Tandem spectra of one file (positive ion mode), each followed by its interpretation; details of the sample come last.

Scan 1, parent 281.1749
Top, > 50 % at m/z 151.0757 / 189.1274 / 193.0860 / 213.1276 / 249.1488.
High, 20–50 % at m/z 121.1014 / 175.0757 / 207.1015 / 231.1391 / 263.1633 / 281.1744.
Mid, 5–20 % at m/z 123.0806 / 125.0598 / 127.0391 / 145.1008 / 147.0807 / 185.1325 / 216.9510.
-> Composition C16H25O4+; not identified further. (p = 1.00). Retention time: 211 s.
Assigned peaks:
121.1014 C9H13+ loss of C7H12O4
123.0806 C8H11O+ loss of C8H14O3
125.0598 C7H9O2+ loss of C9H16O2
127.0391 C6H7O3+ loss of C10H18O
145.1008 C11H13+ loss of C5H12O4
147.0807 C10H11O+ loss of C6H14O3
151.0757 C9H11O2+ loss of C7H14O2
185.1325 C14H17+ loss of C2H8O4
189.1274 C13H17O+ loss of C3H8O3
193.0860 C11H13O3+ loss of C5H12O
207.1015 C12H15O3+ loss of C4H10O
213.1276 C15H17O+ loss of CH8O3
231.1391 C15H19O2+ loss of CH6O2
249.1488 C15H21O3+ loss of CH4O
281.1744 precursor

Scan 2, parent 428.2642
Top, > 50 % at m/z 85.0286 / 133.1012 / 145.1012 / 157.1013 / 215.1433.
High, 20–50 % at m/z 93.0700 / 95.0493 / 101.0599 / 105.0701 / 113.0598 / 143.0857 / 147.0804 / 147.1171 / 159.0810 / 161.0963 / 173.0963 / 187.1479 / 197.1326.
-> Likely formula C22H34O7 ([M+NH4]+, ion C22H38NO7+). (p = 0.98). Retention time: 212 s.
Assigned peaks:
85.0286 C4H5O2+
93.0700 C7H9+
95.0493 C6H7O+
101.0599 C5H9O2+
105.0701 C8H9+
113.0598 C6H9O2+
133.1012 C10H13+
143.0857 C11H11+
145.1012 C11H13+
147.0804 C10H11O+
147.1171 C11H15+
157.1013 C12H13+
159.0810 C11H11O+
161.0963 C11H13O+
173.0963 C12H13O+
187.1479 C14H19+
197.1326 C15H17+
215.1433 C15H19O+
Chance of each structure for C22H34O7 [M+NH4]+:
COC1C(OC(=O)C=CC(O)C(C)O)CCC2(CO2)C1C1(C)OC1CC=C(C)C 10%
CC=C(C)C(=O)OC1CC2(C)OC2C(OC(C)=O)C2(C)CCC(O)(C(C)(C)O)C12 (in silico) 7%
not listed 83%

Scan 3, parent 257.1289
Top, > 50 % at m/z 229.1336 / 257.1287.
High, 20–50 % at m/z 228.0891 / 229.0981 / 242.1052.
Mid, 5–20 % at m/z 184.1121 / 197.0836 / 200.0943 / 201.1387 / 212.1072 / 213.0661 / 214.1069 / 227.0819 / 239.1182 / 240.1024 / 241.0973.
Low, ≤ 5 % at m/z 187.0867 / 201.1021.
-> Composition C15H17N2O2+; not identified further. (p = 1.00). Retention time: 214 s.
Assigned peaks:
184.1121 C13H14N+ loss of C2H3NO2
187.0867 C11H11N2O+ loss of C4H6O
197.0836 C13H11NO+•
200.0943 C12H12N2O+•
201.1021 C12H13N2O+ loss of C3H4O
201.1387 C13H17N2+ loss of C2O2
212.1072 C14H14NO+ loss of CH3NO
213.0661 C12H9N2O2+ loss of C3H8
227.0819 C13H11N2O2+ loss of C2H6
228.0891 C13H12N2O2+•
229.0981 C13H13N2O2+ loss of C2H4
229.1336 C14H17N2O+ loss of CO
239.1182 C15H15N2O+ loss of H2O
240.1024 C15H14NO2+ loss of NH3
241.0973 C14H13N2O2+ loss of CH4
242.1052 C14H14N2O2+•
257.1287 precursor

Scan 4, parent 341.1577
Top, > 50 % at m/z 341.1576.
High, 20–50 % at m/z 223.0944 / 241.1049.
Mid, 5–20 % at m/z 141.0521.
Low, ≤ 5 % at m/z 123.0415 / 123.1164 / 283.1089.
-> Likely formula C15H26O7 ([M+Na]+, ion C15H26NaO7+). (p = 0.97). Retention time: 215 s.
Assigned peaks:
123.0415 C5H8NaO2+
141.0521 C5H10NaO3+
223.0944 C10H16NaO4+ loss of C5H10O3
241.1049 C10H18NaO5+ loss of C5H8O2
341.1576 precursor

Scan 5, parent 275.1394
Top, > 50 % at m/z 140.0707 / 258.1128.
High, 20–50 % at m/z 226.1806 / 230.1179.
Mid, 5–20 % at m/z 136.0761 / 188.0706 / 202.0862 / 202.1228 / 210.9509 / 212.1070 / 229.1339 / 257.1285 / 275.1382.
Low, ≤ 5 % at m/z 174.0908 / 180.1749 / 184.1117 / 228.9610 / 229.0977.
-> Composition C15H19N2O3+; not identified further. (p = 0.98). Retention time: 215 s.
Assigned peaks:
136.0761 C8H10NO+ loss of C7H9NO2
140.0707 C7H10NO2+ loss of C8H9NO
174.0908 C11H12NO+ loss of C4H7NO2
188.0706 C11H10NO2+ loss of C4H9NO
202.0862 C12H12NO2+ loss of C3H7NO
202.1228 C13H16NO+ loss of C2H3NO2
212.1070 C14H14NO+ loss of CH5NO2
229.0977 C13H13N2O2+ loss of C2H6O
229.1339 C14H17N2O+ loss of CH2O2
230.1179 C14H16NO2+ loss of CH3NO
257.1285 C15H17N2O2+ loss of H2O
258.1128 C15H16NO3+ loss of NH3
275.1382 precursor

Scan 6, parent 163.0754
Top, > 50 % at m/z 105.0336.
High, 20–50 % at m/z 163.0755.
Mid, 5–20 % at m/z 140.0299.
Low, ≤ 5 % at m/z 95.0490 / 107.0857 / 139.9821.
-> Composition C10H11O2+; not identified further. (p = 0.94). Retention time: 216 s.
Assigned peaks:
105.0336 C7H5O+ loss of C3H6O
163.0755 precursor

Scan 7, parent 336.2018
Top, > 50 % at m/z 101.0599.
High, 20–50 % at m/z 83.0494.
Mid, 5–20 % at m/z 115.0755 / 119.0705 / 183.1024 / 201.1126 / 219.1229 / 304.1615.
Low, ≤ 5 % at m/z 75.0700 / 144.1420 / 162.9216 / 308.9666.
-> Likely formula C15H26O7 ([M+NH4]+, ion C15H30NO7+). (p = 0.95). Retention time: 217 s.
Assigned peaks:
83.0494 C5H7O+
101.0599 C5H9O2+
115.0755 C6H11O2+
119.0705 C5H11O3+
183.1024 C10H15O3+ loss of C5H15NO4
201.1126 C10H17O4+ loss of C5H13NO3
219.1229 C10H19O5+ loss of C5H11NO2

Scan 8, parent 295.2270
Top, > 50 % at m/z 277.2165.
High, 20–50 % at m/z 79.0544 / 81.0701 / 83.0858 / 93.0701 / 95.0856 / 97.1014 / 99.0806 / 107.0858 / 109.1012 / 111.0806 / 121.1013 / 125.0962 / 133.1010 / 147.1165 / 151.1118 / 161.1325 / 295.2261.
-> Composition C18H31O3+; not identified further. (p = 1.00). Retention time: 218 s.
Assigned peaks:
79.0544 C6H7+
81.0701 C6H9+
83.0858 C6H11+
93.0701 C7H9+
95.0856 C7H11+
97.1014 C7H13+ loss of C11H18O3
99.0806 C6H11O+ loss of C12H20O2
107.0858 C8H11+ loss of C10H20O3
109.1012 C8H13+ loss of C10H18O3
111.0806 C7H11O+ loss of C11H20O2
121.1013 C9H13+ loss of C9H18O3
125.0962 C8H13O+ loss of C10H18O2
133.1010 C10H13+ loss of C8H18O3
147.1165 C11H15+ loss of C7H16O3
151.1118 C10H15O+ loss of C8H16O2
161.1325 C12H17+ loss of C6H14O3
277.2165 C18H29O2+ loss of H2O
295.2261 precursor

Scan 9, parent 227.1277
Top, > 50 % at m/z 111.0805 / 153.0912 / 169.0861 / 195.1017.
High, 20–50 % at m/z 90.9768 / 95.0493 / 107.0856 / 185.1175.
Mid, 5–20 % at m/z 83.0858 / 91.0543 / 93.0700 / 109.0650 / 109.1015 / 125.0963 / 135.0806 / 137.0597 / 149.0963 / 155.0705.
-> Composition C12H19O4+; not identified further. Class: Keto acids and derivatives. (p = 1.00). Retention time: 219 s.
Assigned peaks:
83.0858 C6H11+ loss of C6H8O4
91.0543 C7H7+ loss of C5H12O4
93.0700 C7H9+ loss of C5H10O4
95.0493 C6H7O+ loss of C6H12O3
107.0856 C8H11+ loss of C4H8O4
109.0650 C7H9O+ loss of C5H10O3
109.1015 C8H13+ loss of C4H6O4
111.0805 C7H11O+ loss of C5H8O3
125.0963 C8H13O+ loss of C4H6O3
135.0806 C9H11O+ loss of C3H8O3
137.0597 C8H9O2+ loss of C4H10O2
149.0963 C10H13O+ loss of C2H6O3
153.0912 C9H13O2+ loss of C3H6O2
155.0705 C8H11O3+ loss of C4H8O
169.0861 C9H13O3+ loss of C3H6O
185.1175 C10H17O3+ loss of C2H2O
195.1017 C11H15O3+ loss of CH4O

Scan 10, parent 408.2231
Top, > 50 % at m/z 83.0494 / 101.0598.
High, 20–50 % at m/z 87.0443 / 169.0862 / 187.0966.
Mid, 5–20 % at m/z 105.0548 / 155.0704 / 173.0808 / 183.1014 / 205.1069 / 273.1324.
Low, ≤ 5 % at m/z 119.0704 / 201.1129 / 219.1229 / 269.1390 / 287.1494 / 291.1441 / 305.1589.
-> Likely formula C18H30O9 ([M+NH4]+, ion C18H34NO9+). Class: Carboxylic acids and derivatives. (p = 0.98). Retention time: 220 s.
Assigned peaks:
83.0494 C5H7O+
87.0443 C4H7O2+
101.0598 C5H9O2+
105.0548 C4H9O3+
119.0704 C5H11O3+
155.0704 C8H11O3+
169.0862 C9H13O3+
173.0808 C8H13O4+
183.1014 C10H15O3+
187.0966 C9H15O4+
205.1069 C9H17O5+
287.1494 C14H23O6+ loss of C4H11NO3
305.1589 C14H25O7+ loss of C4H9NO2

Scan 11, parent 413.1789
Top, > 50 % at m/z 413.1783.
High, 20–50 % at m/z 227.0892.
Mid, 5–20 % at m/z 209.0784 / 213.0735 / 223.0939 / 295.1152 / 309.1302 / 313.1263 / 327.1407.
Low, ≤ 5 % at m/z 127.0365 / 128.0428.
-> Likely formula C18H30O9 ([M+Na]+, ion C18H30NaO9+). (p = 0.98). Retention time: 220 s.
Assigned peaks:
127.0365 C4H8NaO3+
209.0784 C9H14NaO4+
213.0735 C8H14NaO5+
223.0939 C10H16NaO4+ loss of C8H14O5
227.0892 C9H16NaO5+ loss of C9H14O4
295.1152 C13H20NaO6+ loss of C5H10O3
309.1302 C14H22NaO6+ loss of C4H8O3
313.1263 C13H22NaO7+ loss of C5H8O2
327.1407 C14H24NaO7+ loss of C4H6O2
413.1783 precursor

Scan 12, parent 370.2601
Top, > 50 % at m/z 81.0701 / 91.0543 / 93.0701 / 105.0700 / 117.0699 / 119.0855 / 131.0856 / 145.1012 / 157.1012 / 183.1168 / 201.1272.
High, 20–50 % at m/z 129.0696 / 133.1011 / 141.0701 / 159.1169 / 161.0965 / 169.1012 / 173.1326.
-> Composition C20H36NO5+; not identified further. (p = 1.00). Retention time: 220 s.
Assigned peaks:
81.0701 C6H9+
91.0543 C7H7+
93.0701 C7H9+
105.0700 C8H9+
117.0699 C9H9+
119.0855 C9H11+
129.0696 C10H9+
131.0856 C10H11+
133.1011 C10H13+
141.0701 C11H9+
145.1012 C11H13+
157.1012 C12H13+
159.1169 C12H15+
161.0965 C11H13O+
169.1012 C13H13+
173.1326 C13H17+ loss of C7H19NO5
183.1168 C14H15+ loss of C6H21NO5
201.1272 C14H17O+ loss of C6H19NO4

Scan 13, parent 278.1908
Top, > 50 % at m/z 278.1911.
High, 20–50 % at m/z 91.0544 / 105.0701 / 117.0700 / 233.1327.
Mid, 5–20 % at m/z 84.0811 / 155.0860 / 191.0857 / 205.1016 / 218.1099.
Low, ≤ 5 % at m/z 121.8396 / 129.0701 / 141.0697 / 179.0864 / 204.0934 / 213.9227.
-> [M+H]+, C20H23N, CN(C)CCC=C1c2ccccc2CCc2ccccc21, Amitriptyline [level 2]. Compound class: Dibenzocycloheptenes. Retention time: 222 s.
Assigned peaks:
84.0811 C5H10N+ loss of C15H14
91.0544 C7H7+ benzyl/tropylium
105.0701 C8H9+ loss of C12H15N
117.0700 C9H9+ loss of C11H15N
129.0701 C10H9+ loss of C10H15N
141.0697 C11H9+ loss of C9H15N
155.0860 C12H11+ loss of C8H13N
179.0864 C14H11+ loss of C6H13N
191.0857 C15H11+ loss of C5H13N
205.1016 C16H13+ from *C=C1c2ccccc2CCc2ccccc21
218.1099 C17H14+•
233.1327 C18H17+ loss of C2H7N
278.1911 precursor

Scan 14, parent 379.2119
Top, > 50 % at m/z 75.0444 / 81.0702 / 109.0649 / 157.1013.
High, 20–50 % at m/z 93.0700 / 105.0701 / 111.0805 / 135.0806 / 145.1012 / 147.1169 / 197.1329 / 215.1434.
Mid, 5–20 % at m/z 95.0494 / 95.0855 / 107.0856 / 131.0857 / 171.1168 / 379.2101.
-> Composition C21H31O6+; not identified further. (p = 1.00). Retention time: 223 s.
Assigned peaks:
75.0444 C3H7O2+
81.0702 C6H9+
93.0700 C7H9+
95.0494 C6H7O+
95.0855 C7H11+
105.0701 C8H9+
107.0856 C8H11+
109.0649 C7H9O+
111.0805 C7H11O+
131.0857 C10H11+
135.0806 C9H11O+
145.1012 C11H13+
147.1169 C11H15+
157.1013 C12H13+
171.1168 C13H15+
197.1329 C15H17+ loss of C6H14O6
215.1434 C15H19O+ loss of C6H12O5
379.2101 precursor

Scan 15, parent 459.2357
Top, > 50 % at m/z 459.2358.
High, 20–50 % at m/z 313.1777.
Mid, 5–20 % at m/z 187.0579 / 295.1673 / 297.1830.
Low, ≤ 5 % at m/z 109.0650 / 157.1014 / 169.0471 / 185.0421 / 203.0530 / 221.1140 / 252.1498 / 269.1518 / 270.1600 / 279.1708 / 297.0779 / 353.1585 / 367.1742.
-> Likely formula C24H36O7 ([M+Na]+, ion C24H36NaO7+). (p = 0.92). Retention time: 224 s.
Assigned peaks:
109.0650 C7H9O+
185.0421 C6H10NaO5+
187.0579 C6H12NaO5+
203.0530 C6H12NaO6+
269.1518 C16H22NaO2+ loss of C8H14O5
295.1673 C18H24NaO2+ loss of C6H12O5
297.1830 C18H26NaO2+ loss of C6H10O5
313.1777 C18H26NaO3+ loss of C6H10O4
459.2358 precursor

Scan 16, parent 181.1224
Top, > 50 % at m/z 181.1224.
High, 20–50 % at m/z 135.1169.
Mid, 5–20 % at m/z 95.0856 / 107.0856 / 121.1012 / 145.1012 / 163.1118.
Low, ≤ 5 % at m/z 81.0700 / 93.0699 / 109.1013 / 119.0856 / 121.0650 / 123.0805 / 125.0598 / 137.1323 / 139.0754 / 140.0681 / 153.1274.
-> Neutral formula C11H16O2 ([M+H]+); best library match Dihydroactinidiolide, SMILES CC1(C)CCCC2(C)OC(=O)C=C12. Compound class: Organoheterocyclic compounds / Benzofurans. Retention time: 225 s.
Assigned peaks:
81.0700 C6H9+ loss of C5H8O2
93.0699 C7H9+ loss of C4H8O2
95.0856 C7H11+ loss of C4H6O2
107.0856 C8H11+ loss of C3H6O2
109.1013 C8H13+ loss of C3H4O2
119.0856 C9H11+ loss of C2H6O2
121.0650 C8H9O+ loss of C3H8O
121.1012 C9H13+ loss of C2H4O2
123.0805 C8H11O+ loss of C3H6O
125.0598 C7H9O2+ loss of C4H8
135.1169 C10H15+ loss of CH2O2
137.1323 C10H17+ loss of CO2
139.0754 C8H11O2+ loss of C3H6
145.1012 C11H13+ loss of 2 H2O
153.1274 C10H17O+ loss of CO
163.1118 C11H15O+ loss of H2O
181.1224 precursor

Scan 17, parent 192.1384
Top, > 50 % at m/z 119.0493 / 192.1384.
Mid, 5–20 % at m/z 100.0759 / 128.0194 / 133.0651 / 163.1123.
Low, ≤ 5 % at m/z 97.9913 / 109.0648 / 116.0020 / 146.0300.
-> Composition C12H18NO+; not identified further. Class: Benzene and substituted derivatives. (p = 1.00). Retention time: 225 s.
Assigned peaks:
100.0759 C5H10NO+ loss of C7H8
119.0493 C8H7O+ loss of C4H11N
133.0651 C9H9O+ loss of C3H9N
163.1123 C11H15O+ loss of CH3N
192.1384 precursor

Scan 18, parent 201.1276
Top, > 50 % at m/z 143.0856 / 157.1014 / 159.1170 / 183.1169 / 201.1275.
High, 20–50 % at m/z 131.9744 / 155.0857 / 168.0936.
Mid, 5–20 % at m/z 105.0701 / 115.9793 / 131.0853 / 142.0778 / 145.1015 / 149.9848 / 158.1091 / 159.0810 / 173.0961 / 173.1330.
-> Composition C14H17O+; not identified further. (p = 1.00). Retention time: 229 s.
Assigned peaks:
105.0701 C8H9+ loss of C6H8O
131.0853 C10H11+ loss of C4H6O
142.0778 C11H10+•
143.0856 C11H11+ loss of C3H6O
145.1015 C11H13+ loss of C3H4O
155.0857 C12H11+ loss of C2H6O
157.1014 C12H13+ loss of C2H4O
158.1091 C12H14+•
159.0810 C11H11O+ loss of C3H6
159.1170 C12H15+ loss of C2H2O
168.0936 C13H12+•
173.0961 C12H13O+ loss of C2H4
173.1330 C13H17+ loss of CO
183.1169 C14H15+ loss of H2O
201.1275 precursor

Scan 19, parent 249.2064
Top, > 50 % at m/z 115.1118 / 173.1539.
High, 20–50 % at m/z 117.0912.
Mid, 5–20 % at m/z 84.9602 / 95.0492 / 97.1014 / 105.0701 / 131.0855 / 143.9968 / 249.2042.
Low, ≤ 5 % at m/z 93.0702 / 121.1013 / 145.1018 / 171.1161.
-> Composition C13H29O4+; not identified further. Class: Organooxygen compounds. (p = 1.00). Retention time: 230 s.
Assigned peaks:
95.0492 C6H7O+ loss of C7H22O3
97.1014 C7H13+ loss of C6H16O4
105.0701 C8H9+ loss of C5H20O4
115.1118 C7H15O+ loss of C6H14O3
117.0912 C6H13O2+ loss of C7H16O2
121.1013 C9H13+ loss of C4H16O4
173.1539 C10H21O2+ loss of C3H8O2
249.2042 precursor

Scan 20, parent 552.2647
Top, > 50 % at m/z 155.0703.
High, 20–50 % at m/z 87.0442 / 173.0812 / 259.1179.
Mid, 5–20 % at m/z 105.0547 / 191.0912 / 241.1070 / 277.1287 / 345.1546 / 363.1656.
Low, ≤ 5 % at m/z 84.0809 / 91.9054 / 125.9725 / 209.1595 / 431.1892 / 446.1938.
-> Likely formula C24H38O13 ([M+NH4]+, ion C24H42NO13+). Class: Carboxylic acids and derivatives. (p = 1.00). Retention time: 231 s.
Assigned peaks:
87.0442 C4H7O2+
105.0547 C4H9O3+
155.0703 C8H11O3+
173.0812 C8H13O4+
191.0912 C8H15O5+
241.1070 C12H17O5+
259.1179 C12H19O6+
277.1287 C12H21O7+
345.1546 C16H25O8+
363.1656 C16H27O9+ loss of C8H15NO4
Chance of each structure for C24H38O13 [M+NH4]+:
CC(O)CC(=O)OC(C)CC(=O)OC(C)CC(=O)OC(C)CC(=O)OC(C)CC(=O)OC(C)CC(=O)O 51%
not listed 49%

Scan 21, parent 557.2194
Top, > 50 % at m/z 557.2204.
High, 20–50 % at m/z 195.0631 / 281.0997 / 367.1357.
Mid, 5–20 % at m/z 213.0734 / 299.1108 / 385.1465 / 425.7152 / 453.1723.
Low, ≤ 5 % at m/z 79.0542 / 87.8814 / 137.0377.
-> Likely formula C24H38O13 ([M+Na]+, ion C24H38NaO13+). Class: Carboxylic acids and derivatives. (p = 0.99). Retention time: 231 s.
Assigned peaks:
79.0542 C6H7+
195.0631 C8H12NaO4+
213.0734 C8H14NaO5+
281.0997 C12H18NaO6+
299.1108 C12H20NaO7+
367.1357 C16H24NaO8+ loss of C8H14O5
385.1465 C16H26NaO9+ loss of C8H12O4
453.1723 C20H30NaO10+ loss of C4H8O3
557.2204 precursor
Chance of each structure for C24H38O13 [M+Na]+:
CC(O)CC(=O)OC(C)CC(=O)OC(C)CC(=O)OC(C)CC(=O)OC(C)CC(=O)OC(C)CC(=O)O 62%
not listed 38%

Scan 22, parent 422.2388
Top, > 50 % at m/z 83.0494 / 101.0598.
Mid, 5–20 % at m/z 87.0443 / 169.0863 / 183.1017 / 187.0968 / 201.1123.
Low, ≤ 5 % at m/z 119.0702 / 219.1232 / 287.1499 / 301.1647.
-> Likely formula C19H32O9 ([M+NH4]+, ion C19H36NO9+). (p = 0.98). Retention time: 232 s.
Assigned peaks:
83.0494 C5H7O+
87.0443 C4H7O2+
101.0598 C5H9O2+
119.0702 C5H11O3+
169.0863 C9H13O3+
183.1017 C10H15O3+
187.0968 C9H15O4+
201.1123 C10H17O4+
219.1232 C10H19O5+

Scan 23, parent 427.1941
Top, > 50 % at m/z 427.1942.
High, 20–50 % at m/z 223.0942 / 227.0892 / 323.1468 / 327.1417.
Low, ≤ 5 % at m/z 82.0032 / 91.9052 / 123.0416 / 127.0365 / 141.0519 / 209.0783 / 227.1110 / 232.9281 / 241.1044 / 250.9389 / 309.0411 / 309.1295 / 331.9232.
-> Likely formula C19H32O9 ([M+Na]+, ion C19H32NaO9+). (p = 0.96). Retention time: 232 s.
Assigned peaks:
123.0416 C5H8NaO2+
127.0365 C4H8NaO3+
141.0519 C5H10NaO3+
209.0783 C9H14NaO4+
223.0942 C10H16NaO4+
227.0892 C9H16NaO5+
241.1044 C10H18NaO5+ loss of C9H14O4
323.1468 C15H24NaO6+ loss of C4H8O3
327.1417 C14H24NaO7+ loss of C5H8O2
427.1942 precursor

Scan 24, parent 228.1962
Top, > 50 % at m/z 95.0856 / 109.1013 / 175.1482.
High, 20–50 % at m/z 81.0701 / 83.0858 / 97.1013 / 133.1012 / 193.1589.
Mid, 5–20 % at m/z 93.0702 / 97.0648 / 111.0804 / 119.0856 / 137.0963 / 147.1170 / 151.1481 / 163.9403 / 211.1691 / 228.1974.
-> Composition C13H26NO2+; not identified further. Class: Fatty Acyls. (p = 1.00). Retention time: 232 s.
Assigned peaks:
81.0701 C6H9+ loss of C7H17NO2
83.0858 C6H11+ loss of C7H15NO2
93.0702 C7H9+ loss of C6H17NO2
95.0856 C7H11+ loss of C6H15NO2
97.0648 C6H9O+ loss of C7H17NO
97.1013 C7H13+ loss of C6H13NO2
109.1013 C8H13+ loss of C5H13NO2
111.0804 C7H11O+ loss of C6H15NO
119.0856 C9H11+ loss of C4H15NO2
133.1012 C10H13+ loss of C3H13NO2
147.1170 C11H15+ loss of C2H11NO2
151.1481 C11H19+ loss of C2H7NO2
175.1482 C13H19+ loss of 2 H2O + NH3
193.1589 C13H21O+ loss of H2O + NH3
211.1691 C13H23O2+ loss of NH3
228.1974 precursor

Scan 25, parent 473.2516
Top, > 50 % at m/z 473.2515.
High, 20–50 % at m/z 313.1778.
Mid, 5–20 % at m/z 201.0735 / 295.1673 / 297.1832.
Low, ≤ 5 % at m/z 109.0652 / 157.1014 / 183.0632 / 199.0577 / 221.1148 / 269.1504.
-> Likely formula C25H38O7 ([M+Na]+, ion C25H38NaO7+). (p = 0.96). Retention time: 234 s.
Assigned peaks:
199.0577 C7H12NaO5+
201.0735 C7H14NaO5+
295.1673 C18H24NaO2+ loss of C7H14O5
297.1832 C18H26NaO2+ loss of C7H12O5
313.1778 C18H26NaO3+ loss of C7H12O4
473.2515 precursor

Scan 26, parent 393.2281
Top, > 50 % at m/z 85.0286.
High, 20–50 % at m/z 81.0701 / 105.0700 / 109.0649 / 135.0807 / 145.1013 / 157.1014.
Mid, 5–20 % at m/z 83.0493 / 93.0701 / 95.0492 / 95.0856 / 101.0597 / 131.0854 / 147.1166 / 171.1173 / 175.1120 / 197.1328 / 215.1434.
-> Ion formula probably C22H33O6+. (p = 0.68). Retention time: 235 s.
Assigned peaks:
81.0701 C6H9+
83.0493 C5H7O+
85.0286 C4H5O2+
93.0701 C7H9+
95.0492 C6H7O+
95.0856 C7H11+
101.0597 C5H9O2+
105.0700 C8H9+
109.0649 C7H9O+
131.0854 C10H11+
135.0807 C9H11O+
145.1013 C11H13+
147.1166 C11H15+
157.1014 C12H13+
171.1173 C13H15+
175.1120 C12H15O+
197.1328 C15H17+ loss of C7H16O6
215.1434 C15H19O+ loss of C7H14O5

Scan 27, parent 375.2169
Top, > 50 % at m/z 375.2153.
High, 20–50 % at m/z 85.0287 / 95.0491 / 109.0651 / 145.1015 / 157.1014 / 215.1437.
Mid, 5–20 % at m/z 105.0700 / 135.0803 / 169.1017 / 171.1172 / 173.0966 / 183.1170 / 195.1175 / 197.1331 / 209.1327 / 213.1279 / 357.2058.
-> Composition C22H31O5+; not identified further. (p = 1.00). Retention time: 235 s.
Assigned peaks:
85.0287 C4H5O2+
95.0491 C6H7O+
105.0700 C8H9+
109.0651 C7H9O+
135.0803 C9H11O+
145.1015 C11H13+
157.1014 C12H13+
169.1017 C13H13+
171.1172 C13H15+
173.0966 C12H13O+
183.1170 C14H15+ loss of C8H16O5
195.1175 C15H15+ loss of C7H16O5
197.1331 C15H17+ loss of C7H14O5
209.1327 C16H17+ loss of C6H14O5
213.1279 C15H17O+ loss of C7H14O4
215.1437 C15H19O+ loss of C7H12O4
357.2058 C22H29O4+ loss of H2O
375.2153 precursor

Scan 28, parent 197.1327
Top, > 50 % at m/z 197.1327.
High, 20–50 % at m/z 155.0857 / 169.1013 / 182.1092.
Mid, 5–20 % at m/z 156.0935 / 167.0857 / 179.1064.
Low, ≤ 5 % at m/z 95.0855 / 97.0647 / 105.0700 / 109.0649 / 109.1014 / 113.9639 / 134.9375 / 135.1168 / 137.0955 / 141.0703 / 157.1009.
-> Composition C15H17+; not identified further. (p = 1.00). Retention time: 236 s.
Assigned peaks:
95.0855 C7H11+ loss of C8H6
105.0700 C8H9+ loss of C7H8
109.1014 C8H13+ loss of C7H4
141.0703 C11H9+ loss of C4H8
155.0857 C12H11+ loss of C3H6
156.0935 C12H12+•
157.1009 C12H13+ loss of C3H4
167.0857 C13H11+ loss of C2H6
169.1013 C13H13+ loss of C2H4
182.1092 C14H14+•
197.1327 precursor

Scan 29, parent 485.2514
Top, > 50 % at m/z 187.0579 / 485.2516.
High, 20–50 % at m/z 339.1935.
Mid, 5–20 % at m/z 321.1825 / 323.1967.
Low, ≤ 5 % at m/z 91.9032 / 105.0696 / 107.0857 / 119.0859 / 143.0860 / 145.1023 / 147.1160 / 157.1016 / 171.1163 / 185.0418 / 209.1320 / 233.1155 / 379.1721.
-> Likely formula C26H38O7 ([M+Na]+, ion C26H38NaO7+). (p = 0.98). Retention time: 236 s.
Assigned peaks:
145.1023 C11H13+
157.1016 C12H13+
185.0418 C6H10NaO5+
187.0579 C6H12NaO5+
321.1825 C20H26NaO2+ loss of C6H12O5
339.1935 C20H28NaO3+ loss of C6H10O4
379.1721 C18H28NaO7+ loss of C8H10
485.2516 precursor

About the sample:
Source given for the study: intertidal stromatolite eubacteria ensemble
Mass spectrometer: Q Exactive
Preparation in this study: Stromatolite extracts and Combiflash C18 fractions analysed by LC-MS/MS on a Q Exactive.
Sample: setting: intertidal pool
Data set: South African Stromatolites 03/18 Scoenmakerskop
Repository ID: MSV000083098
